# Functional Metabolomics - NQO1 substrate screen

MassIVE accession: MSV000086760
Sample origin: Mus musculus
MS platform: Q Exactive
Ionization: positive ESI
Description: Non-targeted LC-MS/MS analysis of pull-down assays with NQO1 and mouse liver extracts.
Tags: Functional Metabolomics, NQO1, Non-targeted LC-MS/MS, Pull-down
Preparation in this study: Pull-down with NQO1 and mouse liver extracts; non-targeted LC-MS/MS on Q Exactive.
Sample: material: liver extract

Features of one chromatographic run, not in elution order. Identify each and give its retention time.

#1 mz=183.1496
57.070 11 C4H9+
72.081 100 C4H10N+
100.076 11 C5H10NO+
113.964 13
141.959 3
156.139 9 C9H18NO+
ID: The ion is C10H19N2O+. RT 348 s.

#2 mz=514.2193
177.063 8 C7H10N2NaO2+
221.054 12 C8H10N2NaO4+
251.065 10
273.053 19
278.076 11
279.058 13
328.156 11 C14H27NNaO4S+
385.177 100 C16H30N2NaO5S+
469.197 7
514.219 69 precursor
ID: Ion C21H37N3NaO8S+, likely [M+Na]+ of C21H37N3O8S; structure open. Class: Carboxylic acids and derivatives. RT 471 s.

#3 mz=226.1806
81.070 31 C6H9+
83.086 26 C6H11+
95.086 28 C7H11+
114.956 33
117.980 25
143.959 30
161.970 44
163.148 38 C12H19+
180.175 82 C12H22N+
226.180 100 precursor
ID: The ion is C13H24NO2+. RT 482 s.
Structure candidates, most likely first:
- 0.09 13-amino-13-oxotridecanoic acid, NC(=O)CCCCCCCCCCCC(=O)O as [M+H-H2O]+ (in silico)
- 0.05 azacyclotetradecane-2,14-dione, O=C1CCCCCCCCCCCC(=O)N1 as [M+H]+
- 0.86 not listed

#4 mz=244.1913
81.070 8 C6H9+
83.086 7 C6H11+
95.086 7 C7H11+
107.086 6 C8H11+
121.101 5 C9H13+
163.148 16 C12H19+
180.175 30 C12H22N+
181.159 6 C12H21O+
208.170 15 C13H22NO+
226.181 100 C13H24NO2+
ID: Ion C13H26NO3+, likely [M+H]+ of C13H25NO3; structure open. Class: Fatty Acyls. RT 483 s.
Structure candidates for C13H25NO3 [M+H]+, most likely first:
- 0.21 13-amino-13-oxotridecanoic acid, NC(=O)CCCCCCCCCCCC(=O)O (in silico)
- 0.79 not listed

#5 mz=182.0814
91.054 5 C7H7+
119.049 21 C8H7O+
123.044 34 C7H7O2+
136.076 100 C8H10NO+
147.044 19 C9H7O2+
159.016 3
165.055 46 C9H9O3+
182.081 5 precursor
ID: C9H11NO3, seen as [M+H]+. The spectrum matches Tyrosine, OC(=O)C(N)Cc1ccc(O)cc1 (MSI level 2). (Carboxylic acids and derivatives). RT 59 s.

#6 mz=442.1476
120.045 14 C7H6NO+
176.057 13 C7H6N5O+
295.094 100 C14H11N6O2+
313.105 10 C14H13N6O3+
ID: C19H19N7O6, seen as [M+H]+; assigned to folic acid, Nc1nc(=O)c2nc(CNc3ccc(C(=O)NC(CCC(=O)O)C(=O)O)cc3)cnc2[nH]1. Class: Carboxylic acids and derivatives. RT 230 s.
Structure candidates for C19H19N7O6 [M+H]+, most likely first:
- 0.98 folic acid, Nc1nc(=O)c2nc(CNc3ccc(C(=O)NC(CCC(=O)O)C(=O)O)cc3)cnc2[nH]1
- 0.02 not listed

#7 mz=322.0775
84.045 100 C4H6NO+
102.055 20 C4H8NO2+
130.050 34 C5H8NO3+
174.040 29 C6H8NO5+
194.045 76 C9H8NO4+
212.056 86 C9H10NO5+
222.040 22 C10H8NO5+
240.050 48 C10H10NO6+
258.061 54 C10H12NO7+
276.072 30 C10H14NO8+
ID: Ion C11H16NO10+, likely [M+H]+ of C11H15NO10; structure open. Class: Carboxylic acids and derivatives. RT 57 s.
Structure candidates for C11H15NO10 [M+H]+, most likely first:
- 0.30 O=C(O)CCC(NC(=O)CC(O)(CC(=O)O)C(=O)O)C(=O)O
- 0.23 O=C(O)CCC(NC(=O)C(O)(CC(=O)O)CC(=O)O)C(=O)O
- 0.05 NC(CCC(=O)O)C(=O)OC(CC(=O)O)(CC(=O)O)C(=O)O
- 0.42 not listed

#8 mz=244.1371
73.011 22 C3H5S+
79.055 34 C6H7+
81.070 30 C6H9+
93.070 57 C7H9+
95.086 20 C7H11+
121.101 55 C9H13+
132.012 47 C4H6NO2S+
140.144 42 C9H18N+
155.089 22 C9H15S+
244.137 100 precursor
ID: The ion is C12H22NO2S+. Class: Carboxylic acids and derivatives. RT 440 s.

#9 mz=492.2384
57.070 58 C4H9+
69.070 58 C5H9+
71.086 97 C5H11+
105.001 68 C3H5O2S+
144.012 56 C5H6NO2S+
148.043 59 C5H10NO2S+
216.033 100 C8H10NO4S+
234.043 75 C8H12NO5S+
260.168 56 C13H26NO2S+
363.195 68 C16H31N2O5S+
ID: Ion C21H38N3O8S+, likely [M+H]+ of C21H37N3O8S; structure open. Class: Carboxylic acids and derivatives. RT 472 s.
Structure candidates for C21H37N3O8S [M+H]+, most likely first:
- 0.13 CCCCC(CC)COC(=O)CCSCC(NC(=O)CCC(N)C(=O)O)C(=O)NCC(=O)O (in silico)
- 0.04 CCCCCCCCOC(=O)CCSCC(NC(=O)CCC(N)C(=O)O)C(=O)NCC(=O)O (in silico)
- 0.83 not listed

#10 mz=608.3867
87.044 16 C4H7O2+
89.060 100 C4H9O2+
133.086 61 C6H13O3+
177.112 10 C8H17O4+
ID: C26H54O14, seen as [M+NH4]+; assigned to HO-PEG13-OH, OCCOCCOCCOCCOCCOCCOCCOCCOCCOCCOCCOCCOCCO. Class: Organooxygen compounds. RT 318 s.
Structure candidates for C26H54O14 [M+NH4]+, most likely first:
- 0.97 HO-PEG13-OH, OCCOCCOCCOCCOCCOCCOCCOCCOCCOCCOCCOCCOCCO
- 0.03 not listed

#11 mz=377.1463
57.034 6 C3H5O+
69.034 15 C4H5O+
71.050 5 C4H7O+
75.044 4 C3H7O2+
81.034 5 C5H5O+
99.044 7 C5H7O2+
172.088 9 C10H10N3+
200.083 4 C11H10N3O+
243.088 94 C12H11N4O2+
377.146 100 precursor
ID: Level 2: Riboflavin | C17H20N4O6 | [M+H]+ | C(O)(Cn1c2nc(=O)nc(O)c-2nc2cc(C)c(C)cc21)C(O)C(O)CO. Belongs to Pteridines and derivatives. RT 260 s.

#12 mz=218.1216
58.996 16 C2H3S+
87.027 45 C4H7S+
95.086 55 C7H11+
114.128 80 C7H16N+
131.002 46
149.012 49
172.116 36 C9H18NS+
177.007 50
201.095 100 C10H17O2S+
218.121 84 precursor
ID: Ion C10H20NO2S+, likely [M+H]+ of C10H19NO2S; structure open. Class: Carboxylic acids and derivatives. RT 360 s.
Structure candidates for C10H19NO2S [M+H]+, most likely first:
- 0.38 2-hexyl-1,3-thiazolidine-4-carboxylic acid, CCCCCCC1NC(C(=O)O)CS1
- 0.62 not listed

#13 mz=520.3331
87.044 8 C4H7O2+
89.060 100 C4H9O2+
133.086 59 C6H13O3+
177.113 14 C8H17O4+
ID: C22H46O12, seen as [M+NH4]+. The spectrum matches undecaethylene glycol, OCCOCCOCCOCCOCCOCCOCCOCCOCCOCCOCCO (MSI level 2). (Organic oxygen compounds > Organooxygen compounds). RT 296 s.

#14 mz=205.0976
118.065 7 C8H8N+
128.951 4
132.081 4 C9H10N+
144.081 11 C10H10N+
146.060 68 C9H8NO+
159.092 7 C10H11N2+
163.940 7
170.060 4 C11H8NO+
188.071 100 C11H10NO2+
ID: Level 2: Tryptophan | C11H12N2O2 | [M+H]+ | NC(Cc1c[nH]c2ccccc12)C(=O)O The spectrum does not separate it from O=C(O)CNCc1c[nH]c2ccccc12. (Organoheterocyclic compounds > Indoles and derivatives). RT 83 s.

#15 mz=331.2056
97.011 9 C5H5S+
137.042 7 C8H9S+
210.186 100 C13H24NO+
225.132 5 C13H21OS+
251.147 12 C15H23OS+
268.173 27 C15H26NOS+
285.200 5 C15H29N2OS+
286.184 12 C15H28NO2S+
314.179 17 C16H28NO3S+
331.205 56 precursor
ID: The ion is C16H31N2O3S+. Class: Carboxylic acids and derivatives. RT 405 s.

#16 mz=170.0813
134.060 19 C8H8NO+
152.071 100 C8H10NO2+
170.081 25 precursor
ID: C8H11NO3, seen as [M+H]+; assigned to pyridoxine, Cc1ncc(CO)c(CO)c1O. Class: Pyridines and derivatives. RT 51 s.
Structure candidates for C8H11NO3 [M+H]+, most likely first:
- 0.91 pyridoxine, Cc1ncc(CO)c(CO)c1O
- 0.09 not listed

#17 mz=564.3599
87.044 12 C4H7O2+
89.060 100 C4H9O2+
131.071 3 C6H11O3+
133.086 55 C6H13O3+
177.113 11 C8H17O4+
ID: [M+NH4]+ of C24H50O13. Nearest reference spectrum dodecaethylene glycol, OCCOCCOCCOCCOCCOCCOCCOCCOCCOCCOCCOCCO; the fit is partial, so an isomer is as likely. Class: Organooxygen compounds. RT 307 s.

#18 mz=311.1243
119.049 8 C8H7O+
123.044 14 C7H7O2+
136.076 81 C8H10NO+ tyrosine immonium
147.044 13 C9H7O2+
165.055 91 C9H9O3+
182.081 100 C9H12NO3+
ID: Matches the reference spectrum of Glutamyltyrosine. Formula C14H18N2O6, ion [M+H]+, structure NC(CCC(=O)NC(Cc1ccc(O)cc1)C(=O)O)C(=O)O. Belongs to Organic acids and derivatives / Carboxylic acids and derivatives. RT 54 s.

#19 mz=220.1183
72.045 9 C3H6NO+
85.065 7 C5H9O+
90.055 100 C3H8NO2+
98.024 8 C4H4NO2+
103.075 7 C5H11O2+
116.034 15 C4H6NO3+
124.076 11 C7H10NO+
184.097 24 C9H14NO3+
202.108 36 C9H16NO4+
220.118 41 precursor
ID: Putatively pantothenic acid (C9H17NO5, [M+H]+): CC(C)(CO)C(O)C(=O)NCCC(=O)O. (Organic oxygen compounds / Organooxygen compounds). RT 77 s.

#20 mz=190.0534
59.050 39 C3H7O+
84.045 29 C4H6NO+
86.006 5 C3H4NS+
98.060 15 C5H8NO+
102.055 14 C4H8NO2+
112.022 7 C5H6NS+
130.050 100 C5H8NO3+
144.048 63 C6H10NOS+
148.061 14
190.053 52 precursor
ID: The ion is C7H12NO3S+. Class: Carboxylic acids and derivatives. RT 56 s.
Structure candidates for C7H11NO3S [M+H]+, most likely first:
- 0.16 COC(C)C1=NC(C(=O)O)CS1 (in silico)
- 0.84 not listed

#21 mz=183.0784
72.938 4
98.984 100 H4O4P+
113.964 30
118.968 4
127.016 46 C2H8O4P+
131.975 5
141.959 9
155.047 15 C4H12O4P+
159.969 4
ID: C6H15O4P, seen as [M+H]+; assigned to Triethyl phosphate, CCOP(=O)(OCC)OCC. Class: Organic phosphoric acids and derivatives. RT 333 s.
Structure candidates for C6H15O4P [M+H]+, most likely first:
- 0.97 Triethyl phosphate, CCOP(=O)(OCC)OCC
- 0.03 not listed

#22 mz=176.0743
58.996 20 C2H3S+
72.081 88 C4H10N+
76.022 10 C2H6NS+
86.990 16 C3H3OS+
87.027 37 C4H7S+
105.001 16 C3H5O2S+
113.042 16 C6H9S+
130.069 31 C6H12NS+
159.048 100 C7H11O2S+
176.074 40 precursor
ID: Ion C7H14NO2S+, likely [M+H]+ of C7H13NO2S; structure open. Class: Carboxylic acids and derivatives. RT 86 s.
Structure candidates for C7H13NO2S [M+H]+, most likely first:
- 0.42 2-propyl-1,3-thiazolidine-4-carboxylic acid, CCCC1NC(C(=O)O)CS1
- 0.15 2-propan-2-yl-1,3-thiazolidine-4-carboxylic acid, CC(C)C1NC(C(=O)O)CS1
- 0.43 not listed

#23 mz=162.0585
58.066 93 C3H8N+
58.996 22 C2H3S+
73.011 24 C3H5S+
84.960 15
86.990 20 C3H3OS+
99.026 27 C5H7S+
105.001 20 C3H5O2S+
116.053 35 C5H10NS+
145.032 100 C6H9O2S+
162.059 36 precursor
ID: The ion is C6H12NO2S+. Class: Carboxylic acids and derivatives. RT 55 s.

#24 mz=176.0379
58.996 13 C2H3S+
84.045 70 C4H6NO+
86.006 28 C3H4NS+
86.990 13 C3H3OS+
102.037 10 C4H8NS+
105.001 17 C3H5O2S+
112.022 33 C5H6NS+
130.032 100 C5H8NOS+
148.043 31 C5H10NO2S+
176.038 87 precursor
ID: The ion is C6H10NO3S+. Class: Carboxylic acids and derivatives. RT 53 s.
Structure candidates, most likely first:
- 0.35 2-acetyl-1,3-thiazolidine-4-carboxylic acid, CC(=O)C1NC(C(=O)O)CS1 as [M+H]+
- 0.04 2-(1,2-dihydroxyethyl)-1,3-thiazolidine-4-carboxylic acid, O=C(O)C1CSC(C(O)CO)N1 as [M+H-H2O]+
- 0.03 O=CCC1NC(C(=O)O)CS1 as [M+H]+ (in silico)
- 0.58 not listed

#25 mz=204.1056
58.996 18 C2H3S+
76.022 14 C2H6NS+
81.070 37 C6H9+
84.960 20
86.990 13 C3H3OS+
100.112 77 C6H14N+
115.058 18 C6H11S+
158.100 34 C8H16NS+
187.079 100 C9H15O2S+
204.106 64 precursor
ID: Ion C9H18NO2S+, likely [M+H]+ of C9H17NO2S; structure open. Class: Carboxylic acids and derivatives. RT 286 s.
Structure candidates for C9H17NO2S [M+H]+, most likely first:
- 0.27 2-pentyl-1,3-thiazolidine-4-carboxylic acid, CCCCCC1NC(C(=O)O)CS1
- 0.12 2-pentan-2-yl-1,3-thiazolidine-4-carboxylic acid, CCCC(C)C1NC(C(=O)O)CS1
- 0.04 CC(C)CCC1NC(C(=O)O)CS1 (in silico)
- 0.03 CCC(C)CC1NC(C(=O)O)CS1 (in silico)
- 0.54 not listed

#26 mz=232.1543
60.081 11 C3H10N+
85.029 100 C4H5O2+
173.081 15 C8H13O4+
232.155 44 precursor
ID: Lipid: CAR 4:0 (C11H21NO4, [M+H]+). RT 67 s.

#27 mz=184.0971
60.081 15 C3H10N+
86.097 96 C5H12N+
95.049 13 C6H7O+
113.964 31
114.966 15
124.076 82 C7H10NO+
125.000 59
161.003 16
166.087 23 C9H12NO2+
184.097 100 precursor
ID: The ion is C9H14NO3+. Possibly formed in the source. RT 79 s.

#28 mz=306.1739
57.070 56 C4H9+
69.070 33 C5H9+
71.086 100 C5H11+
105.001 98 C3H5O2S+
111.117 15 C8H15+
113.133 12 C8H17+
177.022 42 C6H9O4S+
194.048 11 C6H12NO4S+
217.126 9 C11H21O2S+
306.174 19 precursor
ID: Ion C14H28NO4S+, likely [M+H]+ of C14H27NO4S; structure open. Class: Carboxylic acids and derivatives. RT 464 s.
Structure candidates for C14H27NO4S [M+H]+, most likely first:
- 0.18 CCCCC(CC)COC(=O)CCSCC(N)C(=O)O (in silico)
- 0.03 CC(C)CCCCCOC(=O)CCSCC(N)C(=O)O (in silico)
- 0.03 CCCCCCCCOC(=O)CCSCC(N)C(=O)O (in silico)
- 0.76 not listed

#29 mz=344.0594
136.076 5 C8H10NO+
152.032 49 C5H7NNaO3+
165.055 3 C9H9O3+
170.043 69 C5H9NNaO4+
182.082 5 C9H12NO3+
197.006 5 C6H6NaO6+
215.017 57 C6H8NaO7+
226.046 6
280.118 5
344.059 100 precursor
ID: Ion C11H15NNaO10+, likely [M+Na]+ of C11H15NO10; structure open. Class: Carboxylic acids and derivatives. RT 55 s.
Structure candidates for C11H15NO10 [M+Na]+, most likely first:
- 0.16 O=C(O)CCC(NC(=O)CC(O)(CC(=O)O)C(=O)O)C(=O)O
- 0.05 O=C(O)CCC(NC(=O)C(O)(CC(=O)O)CC(=O)O)C(=O)O
- 0.05 NC(CCC(=O)OC(CC(=O)O)(CC(=O)O)C(=O)O)C(=O)O
- 0.04 NC(CCC(=O)O)C(=O)OC(CC(=O)O)(CC(=O)O)C(=O)O
- 0.70 not listed

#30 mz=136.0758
91.054 100 C7H7+
118.065 5 C8H8N+
119.049 73 C8H7O+
136.076 97 precursor
ID: The ion is C8H10NO+. Possibly formed in the source. RT 53 s.
